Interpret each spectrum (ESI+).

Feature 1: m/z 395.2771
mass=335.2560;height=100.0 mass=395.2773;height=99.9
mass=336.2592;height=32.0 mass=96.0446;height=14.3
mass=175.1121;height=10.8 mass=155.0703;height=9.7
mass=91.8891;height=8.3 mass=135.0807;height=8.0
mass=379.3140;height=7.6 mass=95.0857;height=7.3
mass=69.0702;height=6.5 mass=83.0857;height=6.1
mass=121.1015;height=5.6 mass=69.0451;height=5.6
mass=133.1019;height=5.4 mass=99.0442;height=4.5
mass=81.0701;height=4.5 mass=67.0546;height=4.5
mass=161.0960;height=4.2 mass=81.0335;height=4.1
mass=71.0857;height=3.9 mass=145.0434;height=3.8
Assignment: Likely formula C21H40O5 ([M+Na]+, ion C21H40NaO5+). RT = 5.2 min.
Annotated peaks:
  67.0546: C5H7+
  69.0702: C5H9+
  81.0335: C5H5O+
  81.0701: C6H9+
  83.0857: C6H11+
  95.0857: C7H11+
  99.0442: C5H7O2+
  121.1015: C9H13+
  133.1019: C10H13+
  135.0807: C9H11O+
  155.0703: C8H11O3+
  161.0960: C11H13O+
  175.1121: C12H15O+
  335.2560: C19H36NaO3+
  395.2773: C21H40NaO5+ precursor

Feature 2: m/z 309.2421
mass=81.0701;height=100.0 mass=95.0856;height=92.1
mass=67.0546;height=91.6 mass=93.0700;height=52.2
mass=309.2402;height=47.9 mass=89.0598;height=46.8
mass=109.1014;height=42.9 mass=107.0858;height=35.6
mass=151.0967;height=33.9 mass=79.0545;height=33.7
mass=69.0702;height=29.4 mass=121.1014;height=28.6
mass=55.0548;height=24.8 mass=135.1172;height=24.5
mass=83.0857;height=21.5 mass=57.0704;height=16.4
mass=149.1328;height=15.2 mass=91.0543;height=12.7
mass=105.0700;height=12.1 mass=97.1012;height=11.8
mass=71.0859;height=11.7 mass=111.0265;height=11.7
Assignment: Composition C19H33O3+; not identified further. RT = 5.4 min.
Chance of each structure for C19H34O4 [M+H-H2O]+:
  Avocadyne Acetate, C#CCCCCCCCCCCCC(O)CC(O)COC(C)=O (11%)
  none of these (89%)
Annotated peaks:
  55.0548: C4H7+
  57.0704: C4H9+
  67.0546: C5H7+
  69.0702: C5H9+
  71.0859: C5H11+
  79.0545: C6H7+
  81.0701: C6H9+
  83.0857: C6H11+
  91.0543: C7H7+
  93.0700: C7H9+
  95.0856: C7H11+
  97.1012: C7H13+
  105.0700: C8H9+
  107.0858: C8H11+
  109.1014: C8H13+
  121.1014: C9H13+
  135.1172: C10H15+
  149.1328: C11H17+
  309.2402: C19H33O3+ precursor

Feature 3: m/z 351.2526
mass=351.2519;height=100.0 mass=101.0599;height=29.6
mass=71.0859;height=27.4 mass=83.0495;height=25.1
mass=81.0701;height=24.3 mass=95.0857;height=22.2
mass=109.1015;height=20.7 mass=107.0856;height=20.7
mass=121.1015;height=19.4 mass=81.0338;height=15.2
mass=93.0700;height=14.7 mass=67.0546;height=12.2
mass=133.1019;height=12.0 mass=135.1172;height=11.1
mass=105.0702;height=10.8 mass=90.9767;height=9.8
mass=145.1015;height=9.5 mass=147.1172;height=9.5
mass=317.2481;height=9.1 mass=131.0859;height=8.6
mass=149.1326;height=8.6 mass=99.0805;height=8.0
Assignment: Tentative composition C21H35O4+. RT = 5.2 min.
Annotated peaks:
  67.0546: C5H7+
  71.0859: C5H11+
  81.0338: C5H5O+
  81.0701: C6H9+
  83.0495: C5H7O+
  93.0700: C7H9+
  95.0857: C7H11+
  99.0805: C6H11O+
  101.0599: C5H9O2+
  105.0702: C8H9+
  107.0856: C8H11+
  109.1015: C8H13+
  121.1015: C9H13+
  131.0859: C10H11+
  133.1019: C10H13+
  135.1172: C10H15+
  145.1015: C11H13+
  147.1172: C11H15+
  149.1326: C11H17+
  351.2519: C21H35O4+ precursor

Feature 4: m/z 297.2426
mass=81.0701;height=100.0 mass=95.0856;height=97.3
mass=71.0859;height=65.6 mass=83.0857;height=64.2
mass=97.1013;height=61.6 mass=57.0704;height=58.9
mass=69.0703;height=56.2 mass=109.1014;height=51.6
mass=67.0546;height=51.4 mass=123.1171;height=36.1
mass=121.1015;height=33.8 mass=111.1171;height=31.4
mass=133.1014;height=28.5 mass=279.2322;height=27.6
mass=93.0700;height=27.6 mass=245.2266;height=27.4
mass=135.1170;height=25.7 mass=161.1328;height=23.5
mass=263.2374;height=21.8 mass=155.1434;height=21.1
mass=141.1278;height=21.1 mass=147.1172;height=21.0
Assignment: Composition C18H33O3+; not identified further. RT = 5.1 min.
Annotated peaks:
  57.0704: C4H9+
  67.0546: C5H7+
  69.0703: C5H9+
  71.0859: C5H11+
  81.0701: C6H9+
  83.0857: C6H11+
  93.0700: C7H9+
  95.0856: C7H11+
  97.1013: C7H13+
  109.1014: C8H13+
  111.1171: C8H15+
  121.1015: C9H13+
  123.1171: C9H15+
  133.1014: C10H13+
  135.1170: C10H15+
  141.1278: C9H17O+
  147.1172: C11H15+
  155.1434: C10H19O+
  161.1328: C12H17+
  279.2322: C18H31O2+

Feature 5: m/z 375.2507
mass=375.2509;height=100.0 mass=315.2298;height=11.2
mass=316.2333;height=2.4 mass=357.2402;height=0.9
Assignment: Likely formula C21H36O4 ([M+Na]+, ion C21H36NaO4+). RT = 5.1 min.
Annotated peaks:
  315.2298: C19H32NaO2+
  357.2402: C21H34NaO3+
  375.2509: C21H36NaO4+ precursor

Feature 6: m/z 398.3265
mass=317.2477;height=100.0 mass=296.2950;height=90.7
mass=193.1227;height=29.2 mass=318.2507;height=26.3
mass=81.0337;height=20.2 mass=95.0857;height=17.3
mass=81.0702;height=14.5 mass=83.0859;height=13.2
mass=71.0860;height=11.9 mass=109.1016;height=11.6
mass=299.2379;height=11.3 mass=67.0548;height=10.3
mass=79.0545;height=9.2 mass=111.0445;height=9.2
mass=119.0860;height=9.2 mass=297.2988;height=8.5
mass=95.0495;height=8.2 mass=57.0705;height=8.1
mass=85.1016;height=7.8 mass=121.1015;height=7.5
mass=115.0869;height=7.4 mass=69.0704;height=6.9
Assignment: Tentative composition C23H44NO4+. RT = 5.3 min.
Annotated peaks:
  57.0705: C4H9+
  67.0548: C5H7+
  69.0704: C5H9+
  71.0860: C5H11+
  79.0545: C6H7+
  81.0337: C5H5O+
  81.0702: C6H9+
  83.0859: C6H11+
  85.1016: C6H13+
  95.0495: C6H7O+
  95.0857: C7H11+
  109.1016: C8H13+
  111.0445: C6H7O2+
  119.0860: C9H11+
  121.1015: C9H13+
  193.1227: C12H17O2+
  296.2950: C19H38NO+
  299.2379: C21H31O+
  317.2477: C21H33O2+

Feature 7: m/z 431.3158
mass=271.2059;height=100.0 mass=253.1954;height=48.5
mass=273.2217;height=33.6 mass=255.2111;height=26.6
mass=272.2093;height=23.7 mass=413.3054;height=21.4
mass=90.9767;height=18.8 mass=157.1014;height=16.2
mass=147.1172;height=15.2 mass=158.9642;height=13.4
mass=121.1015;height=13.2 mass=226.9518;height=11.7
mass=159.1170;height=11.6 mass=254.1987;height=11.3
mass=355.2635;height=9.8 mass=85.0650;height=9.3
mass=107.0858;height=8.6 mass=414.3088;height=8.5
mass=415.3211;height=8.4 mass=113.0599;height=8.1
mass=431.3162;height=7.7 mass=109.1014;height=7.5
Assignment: Composition C27H43O4+; not identified further. Likely class: Steroids and steroid derivatives. RT = 5.5 min.
Annotated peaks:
  85.0650: C5H9O+
  107.0858: C8H11+
  109.1014: C8H13+
  113.0599: C6H9O2+
  121.1015: C9H13+
  147.1172: C11H15+
  157.1014: C12H13+
  159.1170: C12H15+
  253.1954: C19H25+
  255.2111: C19H27+
  271.2059: C19H27O+
  273.2217: C19H29O+
  355.2635: C24H35O2+
  413.3054: C27H41O3+
  431.3162: C27H43O4+ precursor

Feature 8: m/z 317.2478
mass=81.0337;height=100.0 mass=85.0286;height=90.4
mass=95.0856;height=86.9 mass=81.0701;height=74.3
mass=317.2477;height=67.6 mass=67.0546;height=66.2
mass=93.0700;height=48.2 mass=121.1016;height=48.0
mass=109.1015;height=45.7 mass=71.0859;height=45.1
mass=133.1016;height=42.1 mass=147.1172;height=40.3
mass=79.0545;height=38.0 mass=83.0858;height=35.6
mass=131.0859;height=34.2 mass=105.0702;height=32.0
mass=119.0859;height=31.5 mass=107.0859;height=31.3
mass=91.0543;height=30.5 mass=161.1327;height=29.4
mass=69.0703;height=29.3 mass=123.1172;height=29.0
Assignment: Composition C21H33O2+; not identified further. RT = 5.3 min.
Annotated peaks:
  67.0546: C5H7+
  69.0703: C5H9+
  71.0859: C5H11+
  79.0545: C6H7+
  81.0337: C5H5O+
  81.0701: C6H9+
  83.0858: C6H11+
  85.0286: C4H5O2+
  91.0543: C7H7+
  93.0700: C7H9+
  95.0856: C7H11+
  105.0702: C8H9+
  107.0859: C8H11+
  109.1015: C8H13+
  119.0859: C9H11+
  121.1016: C9H13+
  123.1172: C9H15+
  131.0859: C10H11+
  133.1016: C10H13+
  147.1172: C11H15+
  161.1327: C12H17+
  317.2477: C21H33O2+ precursor

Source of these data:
Species: Homo sapiens
Mass spectrometer: Q Exactive
Extract: methanol-water (1:1)
Treatment: omnivore diet
Method: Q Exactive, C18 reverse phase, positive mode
Material form: lyophilized
Material: feces
Dataset: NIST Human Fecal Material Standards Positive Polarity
